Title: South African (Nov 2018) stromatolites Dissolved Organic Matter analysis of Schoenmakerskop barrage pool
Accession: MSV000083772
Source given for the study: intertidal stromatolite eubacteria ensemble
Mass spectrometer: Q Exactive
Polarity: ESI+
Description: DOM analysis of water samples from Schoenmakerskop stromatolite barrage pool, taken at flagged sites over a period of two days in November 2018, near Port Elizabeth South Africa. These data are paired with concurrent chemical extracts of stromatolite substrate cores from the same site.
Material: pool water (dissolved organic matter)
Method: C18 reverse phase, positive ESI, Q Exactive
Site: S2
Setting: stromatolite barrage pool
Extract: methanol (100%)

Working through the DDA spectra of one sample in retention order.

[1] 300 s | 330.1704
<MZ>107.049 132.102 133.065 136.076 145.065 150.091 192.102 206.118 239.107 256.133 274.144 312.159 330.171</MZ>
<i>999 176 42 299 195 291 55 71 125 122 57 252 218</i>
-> Fragments: 150.091 C9H12NO+, 136.076 C8H10NO+, 107.049 C7H7O+. C19H24NO4+; most likely C19H23NO4 as [M+H]+. No structure assigned.
Possible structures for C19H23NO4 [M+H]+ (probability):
- 0.10 CCC(=O)NC(Cc1ccc(O)cc1)C(O)Cc1ccc(O)cc1 (in silico)
- 0.90 none of these

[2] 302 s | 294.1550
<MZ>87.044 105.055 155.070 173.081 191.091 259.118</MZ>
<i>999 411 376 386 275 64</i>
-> Ion formula C12H24NO7+; adduct and structure open. Class: Carboxylic acids and derivatives.

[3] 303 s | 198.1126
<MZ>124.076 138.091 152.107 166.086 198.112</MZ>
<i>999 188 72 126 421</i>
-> Fragment formulas: 166.086 C9H12NO2+, 152.107 C9H14NO+, 138.091 C8H12NO+, 124.076 C7H10NO+. C10H16NO3+; most likely C10H15NO3 as [M+H]+. No structure assigned.

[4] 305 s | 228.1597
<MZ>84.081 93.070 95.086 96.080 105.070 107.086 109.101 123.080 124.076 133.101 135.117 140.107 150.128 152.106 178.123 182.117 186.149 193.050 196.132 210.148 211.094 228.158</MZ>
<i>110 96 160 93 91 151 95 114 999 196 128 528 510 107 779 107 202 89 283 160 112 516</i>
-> Ion formula C12H22NO3+; adduct and structure open.

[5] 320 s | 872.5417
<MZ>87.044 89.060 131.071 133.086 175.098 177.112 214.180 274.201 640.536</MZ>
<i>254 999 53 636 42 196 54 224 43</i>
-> Ion formula C38H82NO20+; adduct and structure open. Class: Organooxygen compounds.

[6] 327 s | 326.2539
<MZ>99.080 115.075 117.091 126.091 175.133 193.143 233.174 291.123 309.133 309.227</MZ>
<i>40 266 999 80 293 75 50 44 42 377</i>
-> C15H36NO6+; most likely C15H32O6 as [M+NH4]+. No structure assigned.

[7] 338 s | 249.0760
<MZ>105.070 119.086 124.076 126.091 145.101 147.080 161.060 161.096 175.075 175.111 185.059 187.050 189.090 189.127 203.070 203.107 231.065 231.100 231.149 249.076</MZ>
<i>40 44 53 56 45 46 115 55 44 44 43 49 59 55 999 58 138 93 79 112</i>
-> C13H13O5+; most likely C13H12O5 as [M+H]+. No structure assigned.

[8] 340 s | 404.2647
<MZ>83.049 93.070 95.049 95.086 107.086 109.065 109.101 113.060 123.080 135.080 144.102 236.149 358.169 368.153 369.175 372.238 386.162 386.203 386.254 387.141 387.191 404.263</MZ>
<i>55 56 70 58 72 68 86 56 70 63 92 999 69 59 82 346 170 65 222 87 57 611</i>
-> Best ion formula, uncertain: C20H38NO7+.

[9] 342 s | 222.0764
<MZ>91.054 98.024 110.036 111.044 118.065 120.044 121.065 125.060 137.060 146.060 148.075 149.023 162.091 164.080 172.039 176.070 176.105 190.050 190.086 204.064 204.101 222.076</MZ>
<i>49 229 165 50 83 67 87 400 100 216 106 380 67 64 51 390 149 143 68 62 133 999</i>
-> Fragments: 176.070 C10H10NO2+, 149.023 C8H5O3+, 125.060 C7H9O2+. Ion formula C11H12NO4+; adduct and structure open.

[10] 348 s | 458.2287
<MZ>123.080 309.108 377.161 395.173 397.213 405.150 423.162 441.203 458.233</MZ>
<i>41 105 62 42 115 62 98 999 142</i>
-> Best ion formula, uncertain: C24H32N3O6+.

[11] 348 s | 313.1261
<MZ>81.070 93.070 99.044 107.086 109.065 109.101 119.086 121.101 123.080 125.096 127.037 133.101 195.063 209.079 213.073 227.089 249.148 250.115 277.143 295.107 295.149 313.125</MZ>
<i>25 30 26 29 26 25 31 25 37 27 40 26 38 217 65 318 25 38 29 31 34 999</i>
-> C13H22NaO7+; most likely C13H22O7 as [M+Na]+. No structure assigned.

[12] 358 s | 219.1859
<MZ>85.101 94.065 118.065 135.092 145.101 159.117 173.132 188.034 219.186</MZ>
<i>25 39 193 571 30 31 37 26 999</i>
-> C14H23N2+; most likely C14H22N2 as [M+H]+. No structure assigned.

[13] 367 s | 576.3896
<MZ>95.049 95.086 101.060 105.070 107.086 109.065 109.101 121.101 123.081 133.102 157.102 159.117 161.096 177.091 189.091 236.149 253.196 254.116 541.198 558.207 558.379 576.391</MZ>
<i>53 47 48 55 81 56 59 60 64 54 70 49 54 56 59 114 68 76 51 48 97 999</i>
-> Ion formula C33H54NO7+; adduct and structure open.

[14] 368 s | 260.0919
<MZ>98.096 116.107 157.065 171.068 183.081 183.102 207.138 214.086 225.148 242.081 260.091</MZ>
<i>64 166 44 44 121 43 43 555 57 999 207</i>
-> Assigned ions: 242.081 C14H12NO3+, 214.086 C13H12NO2+, 183.081 C13H11O+. C14H14NO4+; most likely C14H13NO4 as [M+H]+. No structure assigned.

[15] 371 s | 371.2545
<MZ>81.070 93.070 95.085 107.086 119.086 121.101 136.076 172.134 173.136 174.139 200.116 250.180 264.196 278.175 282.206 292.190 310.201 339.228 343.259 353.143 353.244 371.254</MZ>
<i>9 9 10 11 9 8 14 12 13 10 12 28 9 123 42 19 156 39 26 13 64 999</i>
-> Main product ions: 353.244 C19H33N2O4+, 339.228 C18H31N2O4+, 310.201 C17H28NO4+, 282.206 C16H28NO3+, 278.175 C16H24NO3+, 250.180 C15H24NO2+. Ion formula C19H35N2O5+; adduct and structure open.

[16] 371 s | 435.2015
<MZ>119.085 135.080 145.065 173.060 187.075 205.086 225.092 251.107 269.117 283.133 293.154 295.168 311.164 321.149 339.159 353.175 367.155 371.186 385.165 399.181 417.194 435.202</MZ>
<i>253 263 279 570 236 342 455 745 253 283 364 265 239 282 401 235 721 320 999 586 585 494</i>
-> Peaks explained: 399.181 C23H27O6+, 385.165 C22H25O6+, 367.155 C22H23O5+, 173.060 C11H9O2+. C23H31O8+; most likely C23H30O8 as [M+H]+. No structure assigned.

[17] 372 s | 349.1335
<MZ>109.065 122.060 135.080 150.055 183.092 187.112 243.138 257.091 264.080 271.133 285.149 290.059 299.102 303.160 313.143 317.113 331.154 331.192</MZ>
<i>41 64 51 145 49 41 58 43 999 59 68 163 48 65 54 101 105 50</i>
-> Assigned ions: 290.059 C13H12N3O3S+, 264.080 C12H14N3O2S+, 257.091 C14H13N2O3+, 150.055 C8H8NO2+, 135.080 C9H11O+, 122.060 C7H8NO+. Torasemide, Cc1cccc(Nc2ccncc2S(=O)(=O)NC(=O)NC(C)C)c1 or a close isomer (C16H20N4O3S, [M+H]+).
Possible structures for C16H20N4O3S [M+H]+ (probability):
- 0.30 Torasemide, Cc1cccc(Nc2ccncc2S(=O)(=O)NC(=O)NC(C)C)c1
- 0.70 none of these

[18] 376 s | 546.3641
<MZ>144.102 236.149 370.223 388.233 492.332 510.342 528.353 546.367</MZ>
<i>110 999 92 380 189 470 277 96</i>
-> Fragments: 528.353 C28H50NO8+, 510.342 C28H48NO7+, 492.332 C28H46NO6+, 388.233 C19H34NO7+, 236.149 C10H22NO5+, 144.102 C7H14NO2+. C28H52NO9+; most likely C28H51NO9 as [M+H]+. No structure assigned.

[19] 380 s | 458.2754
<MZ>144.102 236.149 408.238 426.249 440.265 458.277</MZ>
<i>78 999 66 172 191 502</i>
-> Ion formula C23H40NO8+; adduct and structure open.

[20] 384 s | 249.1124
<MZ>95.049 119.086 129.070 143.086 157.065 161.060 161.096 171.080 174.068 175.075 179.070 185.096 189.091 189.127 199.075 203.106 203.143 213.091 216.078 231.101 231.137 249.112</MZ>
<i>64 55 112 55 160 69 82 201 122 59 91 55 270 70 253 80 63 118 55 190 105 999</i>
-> Ion formula C14H17O4+; adduct and structure open.

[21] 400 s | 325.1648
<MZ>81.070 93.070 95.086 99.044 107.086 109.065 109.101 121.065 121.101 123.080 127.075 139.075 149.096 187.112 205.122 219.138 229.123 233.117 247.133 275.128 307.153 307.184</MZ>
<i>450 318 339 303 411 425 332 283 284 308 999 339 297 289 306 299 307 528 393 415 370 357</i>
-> Assigned ions: 275.128 C16H19O4+, 233.117 C14H17O3+, 127.075 C7H11O2+, 109.065 C7H9O+, 107.086 C8H11+, 81.070 C6H9+. C17H25O6+; most likely C17H24O6 as [M+H]+. No structure assigned.

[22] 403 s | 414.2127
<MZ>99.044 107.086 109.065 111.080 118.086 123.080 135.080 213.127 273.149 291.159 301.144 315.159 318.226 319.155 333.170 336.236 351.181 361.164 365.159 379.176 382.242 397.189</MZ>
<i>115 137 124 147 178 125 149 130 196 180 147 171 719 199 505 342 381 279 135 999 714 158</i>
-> Peaks explained: 379.176 C20H27O7+, 351.181 C19H27O6+, 333.170 C19H25O5+. C20H32NO8+; most likely C20H28O8 as [M+NH4]+. No structure assigned.

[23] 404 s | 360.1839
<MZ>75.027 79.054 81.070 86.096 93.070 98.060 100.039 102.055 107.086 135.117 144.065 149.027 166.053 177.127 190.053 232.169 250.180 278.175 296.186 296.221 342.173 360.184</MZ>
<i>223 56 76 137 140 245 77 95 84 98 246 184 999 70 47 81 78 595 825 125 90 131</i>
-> Fragment formulas: 296.186 C16H26NO4+, 166.053 C5H12NO3S+. Ion formula C17H30NO5S+; adduct and structure open.
Possible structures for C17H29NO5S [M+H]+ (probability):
- 0.13 CCC=CCC1C(O)CCC1CC(=O)NC(CCS(C)=O)C(=O)O (in silico)
- 0.87 none of these

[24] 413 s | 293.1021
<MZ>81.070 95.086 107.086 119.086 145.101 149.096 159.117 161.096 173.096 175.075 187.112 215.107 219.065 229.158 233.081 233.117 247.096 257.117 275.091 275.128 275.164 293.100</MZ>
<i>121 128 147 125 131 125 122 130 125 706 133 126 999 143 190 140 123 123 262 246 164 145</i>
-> Fragments: 219.065 C12H11O4+, 175.075 C11H11O2+. Ion formula C15H17O6+; adduct and structure open.

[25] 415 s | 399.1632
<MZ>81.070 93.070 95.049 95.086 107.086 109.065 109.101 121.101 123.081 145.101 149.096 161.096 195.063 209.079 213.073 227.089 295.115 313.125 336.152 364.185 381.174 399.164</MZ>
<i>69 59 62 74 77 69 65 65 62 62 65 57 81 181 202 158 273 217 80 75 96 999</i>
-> C17H28NaO9+; most likely C17H28O9 as [M+Na]+. No structure assigned.
Possible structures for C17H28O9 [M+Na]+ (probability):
- 0.10 COC(=O)CC(C)OC(=O)CC(C)OC(=O)CC(C)OC(=O)CC(C)O (in silico)
- 0.90 none of these
